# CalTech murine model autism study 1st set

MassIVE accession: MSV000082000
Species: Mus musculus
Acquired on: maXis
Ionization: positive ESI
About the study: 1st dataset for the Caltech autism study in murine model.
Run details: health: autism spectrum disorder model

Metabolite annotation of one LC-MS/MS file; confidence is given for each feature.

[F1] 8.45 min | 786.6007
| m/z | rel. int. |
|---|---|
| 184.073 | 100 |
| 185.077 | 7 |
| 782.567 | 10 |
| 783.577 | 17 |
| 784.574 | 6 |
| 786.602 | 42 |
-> PC 36:2, C44H84NO8P, [M+H]+; phosphatidylcholine by its class-specific fragments. Sum composition; the individual chains are not resolved.
Annotated peaks: 786.602 C44H85NO8P+ precursor | 184.073 C5H15NO4P+

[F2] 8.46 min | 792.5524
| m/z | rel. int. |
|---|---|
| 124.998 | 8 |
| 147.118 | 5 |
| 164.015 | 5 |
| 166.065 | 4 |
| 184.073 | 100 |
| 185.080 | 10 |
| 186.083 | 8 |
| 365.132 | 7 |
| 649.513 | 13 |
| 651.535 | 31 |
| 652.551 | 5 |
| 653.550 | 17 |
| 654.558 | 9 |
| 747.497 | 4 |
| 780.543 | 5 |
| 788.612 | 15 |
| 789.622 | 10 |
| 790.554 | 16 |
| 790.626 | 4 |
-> The ion is C45H79NO8P+.
Annotated peaks: 747.497 C43H72O8P+ (loss of C2H7N) | 653.550 C43H73O4+ (loss of C2H6NO4P) | 651.535 C43H71O4+ (loss of C2H8NO4P) | 185.080 C9H13O4+ | 184.073 C5H15NO4P+ | 166.065 C12H8N+ | 147.118 C11H15+

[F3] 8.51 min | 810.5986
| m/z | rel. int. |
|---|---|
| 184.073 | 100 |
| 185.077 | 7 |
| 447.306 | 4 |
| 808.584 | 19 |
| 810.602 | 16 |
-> Likely formula C46H84NO8P ([M+H]+, ion C46H85NO8P+). Class: Glycerophospholipids.
Annotated peaks: 810.602 C46H85NO8P+ precursor | 447.306 C27H44O3P+ | 184.073 C5H15NO4P+

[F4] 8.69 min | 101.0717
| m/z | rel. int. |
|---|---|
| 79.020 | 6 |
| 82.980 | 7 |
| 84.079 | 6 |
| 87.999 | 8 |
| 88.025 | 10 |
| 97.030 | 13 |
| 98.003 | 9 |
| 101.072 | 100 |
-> No confident match or formula.

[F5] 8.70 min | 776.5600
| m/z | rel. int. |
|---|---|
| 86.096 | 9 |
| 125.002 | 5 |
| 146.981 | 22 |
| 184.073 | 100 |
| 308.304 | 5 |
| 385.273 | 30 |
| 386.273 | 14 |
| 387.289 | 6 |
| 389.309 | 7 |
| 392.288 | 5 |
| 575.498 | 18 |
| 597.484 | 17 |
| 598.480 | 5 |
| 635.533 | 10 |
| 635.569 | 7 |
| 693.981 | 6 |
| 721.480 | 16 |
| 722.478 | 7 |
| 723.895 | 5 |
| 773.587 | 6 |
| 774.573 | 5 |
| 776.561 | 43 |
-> The ion is C45H79NO7P+. Class: Glycerophospholipids.
Annotated peaks: 776.561 C45H79NO7P+ precursor | 597.484 C32H70O7P+ (loss of C13H9N) | 387.289 C25H39O3+ | 184.073 C5H15NO4P+ | 86.096 C5H12N+

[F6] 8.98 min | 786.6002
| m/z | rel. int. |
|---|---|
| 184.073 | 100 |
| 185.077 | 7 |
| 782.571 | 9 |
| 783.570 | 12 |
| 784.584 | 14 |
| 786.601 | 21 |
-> The ion is C44H85NO8P+. Class: Glycerophospholipids.
Annotated peaks: 786.601 C44H85NO8P+ precursor | 184.073 C5H15NO4P+

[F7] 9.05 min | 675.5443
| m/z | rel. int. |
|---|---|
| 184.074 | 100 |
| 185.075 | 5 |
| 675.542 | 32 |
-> Fragments are those of a sphingomyelin. Mass fits SM 32:1;O2, C37H75N2O6P, as [M+H]+.
Annotated peaks: 675.542 C37H76N2O6P+ precursor | 184.074 C5H15NO4P+

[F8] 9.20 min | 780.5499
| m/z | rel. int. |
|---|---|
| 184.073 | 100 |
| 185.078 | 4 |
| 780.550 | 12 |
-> Likely formula C44H78NO8P ([M+H]+, ion C44H79NO8P+). Class: Glycerophospholipids.
Annotated peaks: 780.550 C44H79NO8P+ precursor | 184.073 C5H15NO4P+

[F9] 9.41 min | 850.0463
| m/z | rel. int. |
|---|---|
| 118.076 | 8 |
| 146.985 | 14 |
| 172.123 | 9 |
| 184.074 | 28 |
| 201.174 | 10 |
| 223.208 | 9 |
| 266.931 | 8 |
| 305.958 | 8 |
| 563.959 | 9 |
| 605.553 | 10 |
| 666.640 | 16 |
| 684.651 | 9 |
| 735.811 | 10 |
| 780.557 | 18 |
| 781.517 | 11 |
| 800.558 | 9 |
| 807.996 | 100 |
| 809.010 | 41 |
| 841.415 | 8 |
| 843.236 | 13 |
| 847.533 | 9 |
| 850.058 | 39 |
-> No annotation.

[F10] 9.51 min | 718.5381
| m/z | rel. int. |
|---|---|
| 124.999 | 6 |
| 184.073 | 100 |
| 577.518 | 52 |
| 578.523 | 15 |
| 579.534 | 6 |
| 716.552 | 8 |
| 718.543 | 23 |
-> The ion is C39H77NO8P+. Class: Glycerophospholipids.
Annotated peaks: 718.543 C39H77NO8P+ precursor | 579.534 C37H71O4+ (loss of C2H6NO4P) | 577.518 C37H69O4+ (loss of C2H8NO4P) | 184.073 C5H15NO4P+

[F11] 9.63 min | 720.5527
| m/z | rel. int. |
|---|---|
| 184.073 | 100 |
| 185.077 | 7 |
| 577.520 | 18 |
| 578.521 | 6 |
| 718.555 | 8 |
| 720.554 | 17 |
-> PC 31:0, C39H78NO8P, [M+H]+; phosphatidylcholine by its class-specific fragments.
Annotated peaks: 720.554 C39H79NO8P+ precursor | 577.520 C37H69O4+ (loss of C2H10NO4P) | 184.073 C5H15NO4P+

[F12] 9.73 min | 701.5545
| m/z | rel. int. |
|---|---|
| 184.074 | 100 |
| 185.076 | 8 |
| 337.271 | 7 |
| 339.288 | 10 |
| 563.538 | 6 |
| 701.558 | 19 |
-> Fragments are those of a sphingomyelin. Mass fits SM 34:2;O2, C39H77N2O6P, as [M+H]+.
Annotated peaks: 701.558 C39H78N2O6P+ precursor | 563.538 C37H71O3+ (loss of C2H7N2O3P) | 339.288 C21H39O3+ | 184.074 C5H15NO4P+

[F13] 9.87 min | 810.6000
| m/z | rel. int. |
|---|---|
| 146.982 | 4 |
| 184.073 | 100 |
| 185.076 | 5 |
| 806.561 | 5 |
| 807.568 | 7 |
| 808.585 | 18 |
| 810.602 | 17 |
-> Likely formula C46H84NO8P ([M+H]+, ion C46H85NO8P+). Class: Glycerophospholipids.
Annotated peaks: 810.602 C46H85NO8P+ precursor | 184.073 C5H15NO4P+

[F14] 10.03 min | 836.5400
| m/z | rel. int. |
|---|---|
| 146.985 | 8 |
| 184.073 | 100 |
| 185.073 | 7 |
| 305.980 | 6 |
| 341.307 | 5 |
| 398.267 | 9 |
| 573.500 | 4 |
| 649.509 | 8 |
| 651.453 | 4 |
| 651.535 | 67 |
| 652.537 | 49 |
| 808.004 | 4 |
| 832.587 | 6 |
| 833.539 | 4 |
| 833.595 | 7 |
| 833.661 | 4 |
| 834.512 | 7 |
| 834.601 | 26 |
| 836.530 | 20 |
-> Likely formula C46H78NO10P ([M+H]+, ion C46H79NO10P+). Class: Glycerophospholipids.
Annotated peaks: 573.500 C34H70O4P+ | 341.307 C21H41O3+ | 184.073 C5H15NO4P+ | 146.985 C4H4O4P+

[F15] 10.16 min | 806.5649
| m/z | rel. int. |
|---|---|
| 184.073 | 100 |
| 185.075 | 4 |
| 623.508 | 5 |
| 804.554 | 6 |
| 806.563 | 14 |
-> Likely formula C46H80NO8P ([M+H]+, ion C46H81NO8P+). Class: Glycerophospholipids.
Annotated peaks: 806.563 C46H81NO8P+ precursor | 184.073 C5H15NO4P+

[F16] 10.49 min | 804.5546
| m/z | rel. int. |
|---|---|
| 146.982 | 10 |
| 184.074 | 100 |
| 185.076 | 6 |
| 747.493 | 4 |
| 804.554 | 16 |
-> [M+H]+ of PC 38:7, C46H78NO8P.
Annotated peaks: 804.554 C46H79NO8P+ precursor | 747.493 C43H72O8P+ (loss of C3H7N) | 184.074 C5H15NO4P+

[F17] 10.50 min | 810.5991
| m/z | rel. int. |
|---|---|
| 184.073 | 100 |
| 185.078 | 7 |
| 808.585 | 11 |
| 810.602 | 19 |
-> Likely formula C46H84NO8P ([M+H]+, ion C46H85NO8P+). Class: Glycerophospholipids.
Annotated peaks: 810.602 C46H85NO8P+ precursor | 184.073 C5H15NO4P+

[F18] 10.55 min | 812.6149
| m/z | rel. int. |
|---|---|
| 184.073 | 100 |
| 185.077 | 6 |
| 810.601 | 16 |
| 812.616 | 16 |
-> Lipid: PC 38:3 (C46H86NO8P, [M+H]+).
Annotated peaks: 812.616 C46H87NO8P+ precursor | 184.073 C5H15NO4P+

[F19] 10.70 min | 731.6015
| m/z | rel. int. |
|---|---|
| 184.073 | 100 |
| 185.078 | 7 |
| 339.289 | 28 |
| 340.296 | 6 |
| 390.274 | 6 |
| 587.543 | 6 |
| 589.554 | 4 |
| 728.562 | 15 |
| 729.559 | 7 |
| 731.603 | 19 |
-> sphingomyelin; SM 36:1;O2; C41H83N2O6P; [M+H]+. Sum composition; the individual chains are not resolved.
Annotated peaks: 731.603 C41H84N2O6P+ precursor | 339.289 C21H39O3+ | 184.073 C5H15NO4P+

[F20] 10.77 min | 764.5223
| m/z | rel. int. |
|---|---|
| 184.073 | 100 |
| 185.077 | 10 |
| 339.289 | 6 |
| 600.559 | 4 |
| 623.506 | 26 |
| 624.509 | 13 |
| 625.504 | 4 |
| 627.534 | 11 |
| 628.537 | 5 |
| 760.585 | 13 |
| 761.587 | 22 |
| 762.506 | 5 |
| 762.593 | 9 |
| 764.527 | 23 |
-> The ion is C43H75NO8P+. Class: Glycerophospholipids.
Annotated peaks: 764.527 C43H75NO8P+ precursor | 627.534 C41H71O4+ (loss of C2H4NO4P) | 623.506 C41H67O4+ (loss of C2H8NO4P) | 339.289 C21H39O3+ | 184.073 C5H15NO4P+

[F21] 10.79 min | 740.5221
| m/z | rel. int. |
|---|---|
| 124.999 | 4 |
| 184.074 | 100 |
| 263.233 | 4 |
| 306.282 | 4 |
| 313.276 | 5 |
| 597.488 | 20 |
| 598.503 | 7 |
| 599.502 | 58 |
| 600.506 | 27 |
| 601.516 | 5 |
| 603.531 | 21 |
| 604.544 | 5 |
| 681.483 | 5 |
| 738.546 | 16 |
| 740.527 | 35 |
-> The ion is C41H75NO8P+. Class: Glycerophospholipids.
Annotated peaks: 740.527 C41H75NO8P+ precursor | 681.483 C39H70O7P+ (loss of C2H5NO) | 599.502 C39H67O4+ (loss of C2H8NO4P) | 184.074 C5H15NO4P+ | 124.999 C2H6O4P+

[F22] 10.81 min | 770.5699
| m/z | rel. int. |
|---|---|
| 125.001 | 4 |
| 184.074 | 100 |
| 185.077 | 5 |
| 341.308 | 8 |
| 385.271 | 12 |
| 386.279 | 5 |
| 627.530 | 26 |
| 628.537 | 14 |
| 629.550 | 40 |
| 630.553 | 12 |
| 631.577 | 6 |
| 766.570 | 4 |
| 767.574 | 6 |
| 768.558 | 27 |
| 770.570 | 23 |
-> The ion is C43H81NO8P+. Class: Glycerophospholipids.
Annotated peaks: 770.570 C43H81NO8P+ precursor | 629.550 C41H73O4+ (loss of C2H8NO4P) | 385.271 C18H42O6P+ | 184.074 C5H15NO4P+

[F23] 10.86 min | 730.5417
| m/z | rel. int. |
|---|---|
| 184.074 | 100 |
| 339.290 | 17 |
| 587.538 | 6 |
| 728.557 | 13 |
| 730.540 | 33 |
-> PC 32:2, C40H76NO8P, [M+H]+; phosphatidylcholine by its class-specific fragments.
Annotated peaks: 730.540 C40H77NO8P+ precursor | 587.538 C39H71O3+ (loss of CH6NO5P) | 339.290 C21H39O3+ | 184.074 C5H15NO4P+

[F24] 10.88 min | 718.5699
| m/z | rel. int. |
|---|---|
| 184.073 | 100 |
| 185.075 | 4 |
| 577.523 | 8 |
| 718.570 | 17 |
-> ether phosphatidylcholine; PC O-32:1; C40H80NO7P; [M+H]+.
Annotated peaks: 718.570 C40H81NO7P+ precursor | 577.523 C37H69O4+ (loss of C3H12NO3P) | 184.073 C5H15NO4P+

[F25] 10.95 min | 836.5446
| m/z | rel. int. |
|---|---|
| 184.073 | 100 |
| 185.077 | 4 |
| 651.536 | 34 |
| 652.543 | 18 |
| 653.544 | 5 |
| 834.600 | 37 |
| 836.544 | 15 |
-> Level 3: PS 40:6 | C46H78NO10P | [M+H]+.
Annotated peaks: 836.544 C46H79NO10P+ precursor | 652.543 C39H75NO4P+ (loss of C7H4O6)
